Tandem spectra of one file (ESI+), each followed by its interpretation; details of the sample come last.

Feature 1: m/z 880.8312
608.569 | 87
607.565 | 511 "C39H75O4+"
580.538 | 176
579.534 | 999 "C37H71O4+"
267.268 | 75 "C18H35O+"
239.237 | 56 "C16H31O+"
137.132 | 33
123.117 | 61 "C9H15+"
111.117 | 34
109.101 | 79 "C8H13+"
97.101 | 65 "C7H13+"
95.085 | 116 "C7H11+"
ID: Level 3: TG 52:0 | C55H106O6 | [M+NH4]+. Only the total of carbons and double bonds is known. Retention 1752 s.

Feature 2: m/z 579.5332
579.535 | 999 "precursor"
267.268 | 82 "C18H35O+"
249.258 | 22 "C18H33+"
240.240 | 11
239.237 | 131 "C16H31O+"
221.227 | 23 "C16H29+"
179.180 | 11
165.164 | 22 "C12H21+"
151.148 | 35 "C11H19+"
137.133 | 87 "C10H17+"
125.132 | 25 "C9H17+"
123.117 | 156 "C9H15+"
111.117 | 68 "C8H15+"
110.104 | 12
109.101 | 246 "C8H13+"
97.101 | 145 "C7H13+"
96.089 | 14
95.085 | 342 "C7H11+"
ID: The ion is C37H71O4+. (p = 1.00). Retention 1445 s.

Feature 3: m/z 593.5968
575.551 | 113
327.306 | 296
310.241 | 187
309.326 | 999 "C20H41N2+"
ID: The ion is C38H77N2O2+. (p = 0.96). Retention 1434 s.
Chance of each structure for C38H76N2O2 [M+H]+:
CCCCCCCCCCCCCCCCCC(=O)NCCNC(=O)CCCCCCCCCCCCCCCCC, p=0.07
octatriacontanediamide, NC(=O)CCCCCCCCCCCCCCCCCCCCCCCCCCCCCCCCCCCCC(N)=O, p=0.03
other, p=0.90

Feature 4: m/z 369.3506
369.352 | 999 "precursor"
287.273 | 43 "C21H35+ loss of C6H10"
273.257 | 38 "C20H33+ loss of C7H12"
259.242 | 57 "C19H31+"
257.226 | 51 "C19H29+"
247.242 | 28 "C18H31+"
243.211 | 66 "C18H27+"
233.226 | 47 "C17H29+"
229.195 | 32 "C17H25+"
219.211 | 24 "C16H27+"
217.195 | 25 "C16H25+"
215.179 | 57 "C16H23+"
205.195 | 24 "C15H25+"
203.179 | 45 "C15H23+"
201.164 | 24 "C15H21+"
189.164 | 53 "C14H21+"
175.148 | 66 "C13H19+"
163.148 | 31 "C12H19+"
161.132 | 141 "C12H17+"
149.132 | 65 "C11H17+"
147.117 | 133 "C11H15+"
137.133 | 21 "C10H17+"
135.117 | 101 "C10H15+"
133.101 | 22 "C10H13+"
123.117 | 33 "C9H15+"
121.101 | 28 "C9H13+"
109.101 | 65 "C8H13+"
95.085 | 43 "C7H11+"
ID: The ion is C27H45+. Class: Steroids and steroid derivatives. (p = 1.00). Retention 1744 s.

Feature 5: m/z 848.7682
603.534 | 200 "C39H71O4+"
577.518 | 525 "C37H69O4+"
575.503 | 619 "C37H67O4+"
551.502 | 41 "C35H67O4+"
550.492 | 55
549.487 | 999 "C35H65O4+"
265.252 | 157 "C18H33O+"
247.242 | 52 "C18H31+"
239.237 | 61 "C16H31O+"
237.221 | 93 "C16H29O+"
219.211 | 39
151.148 | 31
149.132 | 46 "C11H17+"
137.132 | 47 "C10H17+"
135.117 | 102 "C10H15+"
123.117 | 72 "C9H15+"
121.101 | 96 "C9H13+"
111.117 | 53 "C8H15+"
109.101 | 119 "C8H13+"
97.101 | 73 "C7H13+"
95.085 | 155 "C7H11+"
ID: Level 3: TG 50:2 | C53H98O6 | [M+NH4]+. Sum composition; the individual chains are not resolved. Retention 1654 s.

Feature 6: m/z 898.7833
603.534 | 102 "C39H71O4+"
601.519 | 999 "C39H69O4+"
599.503 | 669 "C39H67O4+"
339.289 | 52 "C21H39O3+"
337.274 | 47 "C21H37O3+"
265.253 | 127 "C18H33O+"
263.237 | 149 "C18H31O+"
261.222 | 31
247.242 | 44 "C18H31+"
245.227 | 46 "C18H29+"
175.148 | 35
163.148 | 52 "C12H19+"
161.132 | 44 "C12H17+"
149.133 | 68 "C11H17+"
147.117 | 34
137.133 | 44 "C10H17+"
135.117 | 97 "C10H15+"
133.101 | 44 "C10H13+"
123.117 | 88 "C9H15+"
121.101 | 104 "C9H13+"
109.101 | 117 "C8H13+"
107.085 | 47 "C8H11+"
97.101 | 45 "C7H13+"
95.085 | 181 "C7H11+"
93.070 | 49 "C7H9+"
ID: Lipid: TG 54:5 (C57H100O6, [M+NH4]+). Retention 1635 s.

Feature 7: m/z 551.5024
551.503 | 999 "precursor"
267.268 | 18 "C18H35O+"
239.237 | 177 "C16H31O+"
221.226 | 38 "C16H29+"
211.206 | 41 "C14H27O+"
165.164 | 19 "C12H21+"
151.148 | 29 "C11H19+"
137.132 | 73 "C10H17+"
125.132 | 21 "C9H17+"
123.117 | 143 "C9H15+"
111.117 | 47 "C8H15+"
109.101 | 224 "C8H13+"
97.101 | 107 "C7H13+"
95.085 | 304 "C7H11+"
ID: The ion is C35H67O4+. (p = 1.00). Retention 1387 s.

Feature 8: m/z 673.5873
673.589 | 814 "precursor"
369.352 | 300 "C27H45+"
305.245 | 999 "C18H34NaO2+"
175.148 | 59 "C13H19+"
161.132 | 97 "C12H17+"
149.132 | 54 "C11H17+"
147.117 | 95 "C11H15+"
135.117 | 56 "C10H15+"
109.101 | 39
ID: Likely formula C45H78O2 ([M+Na]+, ion C45H78NaO2+). Class: Steroids and steroid derivatives. (p = 0.97). Retention 1748 s.

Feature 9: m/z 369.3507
369.352 | 999 "precursor"
287.273 | 48 "C21H35+ loss of C6H10"
273.257 | 30 "C20H33+ loss of C7H12"
259.242 | 55 "C19H31+"
257.226 | 48 "C19H29+"
247.242 | 26 "C18H31+"
243.211 | 66 "C18H27+"
233.227 | 45 "C17H29+"
229.195 | 30 "C17H25+"
219.211 | 27 "C16H27+"
217.195 | 28 "C16H25+"
215.180 | 55 "C16H23+"
205.195 | 26 "C15H25+"
203.180 | 46 "C15H23+"
201.164 | 25 "C15H21+"
189.164 | 48 "C14H21+"
175.148 | 73 "C13H19+"
163.148 | 35 "C12H19+"
161.133 | 143 "C12H17+"
149.133 | 60 "C11H17+"
147.117 | 139 "C11H15+"
135.117 | 107 "C10H15+"
133.101 | 24 "C10H13+"
123.117 | 35 "C9H15+"
121.101 | 27 "C9H13+"
109.101 | 62 "C8H13+"
97.101 | 21 "C7H13+"
95.085 | 43 "C7H11+"
ID: The ion is C27H45+. Class: Steroids and steroid derivatives. (p = 1.00). Retention 1674 s.

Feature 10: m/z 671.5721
671.574 | 999 "precursor"
369.352 | 162 "C27H45+"
303.229 | 995 "C18H32NaO2+"
161.132 | 46 "C12H17+"
147.117 | 47
ID: Tentative: CE 18:2 (C45H76O2, [M+Na]+). The chain is known only by its carbons and double bonds. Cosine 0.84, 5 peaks. Retention 1702 s.

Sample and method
Instrument: LTQ Velos ETD
Method: lipidomics LC-MS/MS positive mode
Run type: pooled QC
Title: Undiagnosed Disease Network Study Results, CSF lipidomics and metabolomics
